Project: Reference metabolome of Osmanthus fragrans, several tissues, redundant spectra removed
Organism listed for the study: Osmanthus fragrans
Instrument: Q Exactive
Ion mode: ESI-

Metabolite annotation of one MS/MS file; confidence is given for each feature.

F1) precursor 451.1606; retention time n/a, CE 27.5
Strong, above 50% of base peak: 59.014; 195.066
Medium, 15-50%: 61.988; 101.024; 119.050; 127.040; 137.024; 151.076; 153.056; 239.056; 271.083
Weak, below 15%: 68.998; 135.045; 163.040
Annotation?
Composition C22H27O10-; not identified further.

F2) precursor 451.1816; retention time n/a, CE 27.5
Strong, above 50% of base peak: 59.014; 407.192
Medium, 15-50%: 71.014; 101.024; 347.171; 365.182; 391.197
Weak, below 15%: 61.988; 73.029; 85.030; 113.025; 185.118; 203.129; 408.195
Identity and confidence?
C19H31O12-; most likely C19H32O12 as [M-H]-. No structure assigned.

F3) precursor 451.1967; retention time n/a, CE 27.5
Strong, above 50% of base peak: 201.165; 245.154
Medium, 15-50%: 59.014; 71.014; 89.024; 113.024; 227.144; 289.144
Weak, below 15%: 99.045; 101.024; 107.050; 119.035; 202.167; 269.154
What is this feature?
C23H31O9-; most likely C23H32O9 as [M-H]-. No structure assigned.

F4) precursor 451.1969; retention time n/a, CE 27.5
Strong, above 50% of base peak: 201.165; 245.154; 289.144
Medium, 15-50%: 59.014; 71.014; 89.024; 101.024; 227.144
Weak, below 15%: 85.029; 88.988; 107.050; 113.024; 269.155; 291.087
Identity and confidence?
Main product ions: 201.165 C15H21-, 59.014 C2H3O2-. C23H31O9-; most likely C23H32O9 as [M-H]-. No structure assigned.

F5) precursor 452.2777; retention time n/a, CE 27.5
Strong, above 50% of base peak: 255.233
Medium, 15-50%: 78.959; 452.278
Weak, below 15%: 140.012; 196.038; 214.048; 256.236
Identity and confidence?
lysophosphatidylethanolamine; LPE 16:0; C21H44NO7P; [M-H]-. Branching and the place of the chain on the backbone are not determined.

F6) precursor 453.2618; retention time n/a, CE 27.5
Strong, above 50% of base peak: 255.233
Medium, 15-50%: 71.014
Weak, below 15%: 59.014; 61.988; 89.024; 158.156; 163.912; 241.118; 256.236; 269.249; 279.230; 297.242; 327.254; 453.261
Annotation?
Peaks explained: 255.233 C16H31O2-, 89.024 C3H5O3-, 71.014 C3H3O2-. C22H42ClO7-; most likely C22H42O7 as [M+Cl]-. No structure assigned.
Chance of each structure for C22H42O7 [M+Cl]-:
  CCCCCCCCCCCCCCCC(=O)OCC1OC(O)C(O)C(O)C1O: 8%
  3,4,5-trihydroxy-6-(hydroxymethyl)oxan-2-yl hexadecanoate, CCCCCCCCCCCCCCCC(=O)OC1OC(CO)C(O)C(O)C1O: 6%
  CCCCCCCCCCCCCCCC(=O)OC(C=O)C(O)C(O)C(O)CO: 6%
  CCCCCCCCCCCCCCCC(=O)OC(C(O)C=O)C(O)C(O)CO (in silico): 5%
  something else: 75%

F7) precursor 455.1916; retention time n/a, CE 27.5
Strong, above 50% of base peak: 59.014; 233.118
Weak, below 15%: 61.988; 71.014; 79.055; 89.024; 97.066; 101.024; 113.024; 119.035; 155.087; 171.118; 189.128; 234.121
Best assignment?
Main product ions: 171.118 C13H15-, 113.024 C5H5O3-, 79.055 C6H7-, 59.014 C2H3O2-. Composition C22H31O10-; not identified further.
Chance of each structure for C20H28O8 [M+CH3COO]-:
  Lobetyolin, CC=CC#CC#CC(O)C(C=CCCCO)OC1OC(CO)C(O)C(O)C1O: 10%
  Cc1cc2c(c(C)c1CCO)C(=O)C(C)C2OC1OC(CO)C(O)C(O)C1O: 9%
  Pteroside C, Cc1cc2c(c(C)c1CCOC1OC(CO)C(O)C(O)C1O)C(=O)C(C)C2O: 5%
  OCCC(O)CCC=CC#CC#CC=CCOC1OC(CO)C(O)C(O)C1O: 3%
  something else: 73%

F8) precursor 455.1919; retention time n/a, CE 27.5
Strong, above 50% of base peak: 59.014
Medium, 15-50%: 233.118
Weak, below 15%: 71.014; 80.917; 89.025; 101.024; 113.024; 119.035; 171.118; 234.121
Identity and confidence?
Composition C22H31O10-; not identified further.
Chance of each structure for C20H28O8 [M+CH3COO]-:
  Lobetyolin, CC=CC#CC#CC(O)C(C=CCCCO)OC1OC(CO)C(O)C(O)C1O: 10%
  Cc1cc2c(c(C)c1CCO)C(=O)C(C)C2OC1OC(CO)C(O)C(O)C1O: 9%
  Pteroside C, Cc1cc2c(c(C)c1CCOC1OC(CO)C(O)C(O)C1O)C(=O)C(C)C2O: 5%
  OCCC(O)CCC=CC#CC#CC=CCOC1OC(CO)C(O)C(O)C1O: 3%
  something else: 73%

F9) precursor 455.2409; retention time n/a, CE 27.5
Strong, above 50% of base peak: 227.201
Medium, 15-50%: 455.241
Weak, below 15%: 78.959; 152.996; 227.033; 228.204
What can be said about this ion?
LPG 14:0, C20H41O9P, [M-H]-; lysophosphatidylglycerol by its class-specific fragments. The spectrum gives chain length, not branching or attachment site.

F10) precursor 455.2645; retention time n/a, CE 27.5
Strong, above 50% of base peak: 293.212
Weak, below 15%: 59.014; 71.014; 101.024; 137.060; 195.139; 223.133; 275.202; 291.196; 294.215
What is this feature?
C24H39O8-; most likely C24H40O8 as [M-H]-. No structure assigned. Likely class: Fatty Acyls.

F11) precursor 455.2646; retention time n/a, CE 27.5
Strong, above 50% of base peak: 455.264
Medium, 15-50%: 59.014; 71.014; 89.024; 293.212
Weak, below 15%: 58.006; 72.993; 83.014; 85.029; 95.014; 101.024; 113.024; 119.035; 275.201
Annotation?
C24H39O8-; most likely C24H40O8 as [M-H]-. No structure assigned.

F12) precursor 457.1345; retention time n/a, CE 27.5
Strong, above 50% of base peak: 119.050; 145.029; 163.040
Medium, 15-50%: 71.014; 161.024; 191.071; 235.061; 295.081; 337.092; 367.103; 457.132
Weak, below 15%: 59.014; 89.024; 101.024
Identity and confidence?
C20H25O12-; most likely C20H26O12 as [M-H]-. No structure assigned. Likely class: Cinnamic acids and derivatives.

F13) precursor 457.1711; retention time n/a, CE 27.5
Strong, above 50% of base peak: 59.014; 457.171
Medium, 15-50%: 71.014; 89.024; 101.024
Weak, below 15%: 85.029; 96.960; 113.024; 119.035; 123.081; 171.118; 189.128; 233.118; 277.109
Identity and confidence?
Level 3: related to the [M-H]- ion of a known compound, CC(C=CC1(O)C2(C)COC1(C)CC(OC1OC(CO)C(O)C(O)C1O)C2)=CC(=O)O, with +O -H2 (+13.9793 Da). Likely C21H30O11, observed as [M-H]-. Most simply CH2 oxidized to a carbonyl, position undetermined. Treat the relationship as a lead only.

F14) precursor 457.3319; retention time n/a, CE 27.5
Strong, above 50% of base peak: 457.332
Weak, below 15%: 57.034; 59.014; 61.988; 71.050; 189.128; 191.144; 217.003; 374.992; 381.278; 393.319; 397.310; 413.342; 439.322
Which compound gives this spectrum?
Fragment formulas: 439.322 C29H43O3-, 413.342 C28H45O2-, 191.144 C13H19O-, 59.014 C2H3O2-. Composition C29H45O4-; not identified further.

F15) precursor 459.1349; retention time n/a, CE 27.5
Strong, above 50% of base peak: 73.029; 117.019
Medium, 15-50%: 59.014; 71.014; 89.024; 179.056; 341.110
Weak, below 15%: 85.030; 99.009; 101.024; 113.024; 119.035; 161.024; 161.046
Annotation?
Composition C16H27O15-; not identified further.

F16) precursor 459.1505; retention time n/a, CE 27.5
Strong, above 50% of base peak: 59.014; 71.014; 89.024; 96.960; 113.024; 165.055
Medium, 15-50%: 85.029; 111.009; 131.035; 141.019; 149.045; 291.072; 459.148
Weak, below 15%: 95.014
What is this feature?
Fragments: 165.055 C9H9O3-, 113.024 C5H5O3-, 89.024 C3H5O3-, 59.014 C2H3O2-. C20H27O12-; most likely C20H28O12 as [M-H]-. No structure assigned.

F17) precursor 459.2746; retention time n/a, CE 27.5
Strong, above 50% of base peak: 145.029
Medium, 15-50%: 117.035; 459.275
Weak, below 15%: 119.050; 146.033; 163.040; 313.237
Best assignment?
C27H39O6-; most likely C27H40O6 as [M-H]-. No structure assigned.
Chance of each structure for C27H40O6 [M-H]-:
  O=C(O)CCCCCCCC1OC1CCCCCCCCOC(=O)C=Cc1ccc(O)cc1 (in silico): 12%
  something else: 88%

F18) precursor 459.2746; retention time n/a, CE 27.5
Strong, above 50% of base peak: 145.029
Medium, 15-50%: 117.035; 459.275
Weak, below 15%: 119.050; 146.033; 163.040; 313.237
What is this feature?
C27H39O6-; most likely C27H40O6 as [M-H]-. No structure assigned.
Chance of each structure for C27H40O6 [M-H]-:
  O=C(O)CCCCCCCC1OC1CCCCCCCCOC(=O)C=Cc1ccc(O)cc1 (in silico): 12%
  something else: 88%

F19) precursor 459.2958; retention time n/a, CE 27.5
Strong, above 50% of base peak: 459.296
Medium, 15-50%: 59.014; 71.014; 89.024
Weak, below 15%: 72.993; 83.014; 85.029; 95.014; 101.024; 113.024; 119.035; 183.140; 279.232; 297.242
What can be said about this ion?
C24H43O8-; most likely C24H44O8 as [M-H]-. No structure assigned.
Chance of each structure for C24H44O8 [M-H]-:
  CCCCCCCCC=CCCCCCC(CC(=O)O)OC1OC(CO)C(O)C(O)C1O: 7%
  CCCCCCC(CC=CCCCCCCCC(=O)O)OC1OC(CO)C(O)C(O)C1O (in silico): 6%
  CCCCCC=CCC=CCCCCCCCC(=O)OC(O)C(O)C(O)C(O)C(O)CO: 5%
  CCCCCCCCC=CC(CCCCCCC(=O)O)OC1OC(CO)C(O)C(O)C1O (in silico): 3%
  something else: 79%

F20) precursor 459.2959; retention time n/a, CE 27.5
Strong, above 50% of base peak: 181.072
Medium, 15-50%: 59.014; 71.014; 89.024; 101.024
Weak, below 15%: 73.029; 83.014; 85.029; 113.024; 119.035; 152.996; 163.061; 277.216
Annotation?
Main product ions: 181.072 C6H13O6-, 101.024 C4H5O3-. C24H43O8-; most likely C24H44O8 as [M-H]-. No structure assigned.
